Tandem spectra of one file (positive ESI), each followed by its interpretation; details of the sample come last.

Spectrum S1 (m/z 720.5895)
strong (>30%): 184.074 [C5H15NO4P+]
medium (5-30%): 85.104 124.094 148.076 [C9H10NO+] 185.079 186.109 237.102 259.079 277.220 334.322 446.078 494.361 [C25H53NO6P+] 577.518 [C37H69O4+] 578.519 579.536 [C37H71O4+] 624.530 [C34H75NO6P+ (loss of C6H8O)] 717.537 718.815
ID: Level 3: PC O-32:0 | C40H82NO7P | [M+H]+. Only the total of carbons and double bonds is known. RT = 12.5 min

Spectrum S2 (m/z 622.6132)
strong (>30%): 264.269 [C18H34N+]
medium (5-30%): 125.094 139.075 [C8H11O2+] 156.143 224.239 236.235 252.272 265.274 266.286 268.268 283.283 309.287 322.357 339.283 383.385 508.550 603.593 604.612
ID: [M+H]+ of Cer 18:1;O2/22:0, C40H79NO3 (rule-based lipid annotation). RT = 12.7 min

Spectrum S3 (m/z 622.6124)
strong (>30%): 264.268 [C18H34N+]
medium (5-30%): 80.965 114.091 [C6H12NO+] 236.233 237.232 247.249 252.267 [C17H34N+] 265.270 282.280 [C18H36NO+] 282.924 283.280 290.283 [C20H36N+] 334.804 508.554 509.546 587.598 604.602 [C40H78NO2+ (loss of H2O)] 619.598
ID: Head-group and chain ions give ceramide: Cer 18:1;O2/22:0, C40H79NO3, [M+H]+. RT = 12.9 min

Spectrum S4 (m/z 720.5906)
strong (>30%): 184.073 [C5H15NO4P+]
medium (5-30%): 48.045 [CH6NO+] 138.153 181.134 213.113 336.331 482.530 [C32H68NO+] 495.571 508.553 510.558 [C34H72NO+] 577.522 [C37H69O4+] 578.522 579.542 653.171 717.540 718.660 718.813 720.587 [precursor]
ID: Level 3: PC O-32:0 | C40H82NO7P | [M+H]+. Only the total of carbons and double bonds is known. RT = 13.0 min

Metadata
Species named by the depositors: Pseudomonas aeruginosa group
Acquired on: maXis
Sample: setting: pH 5; material: sputum culture in artificial CF medium
Dataset: WinCF pH Experiments
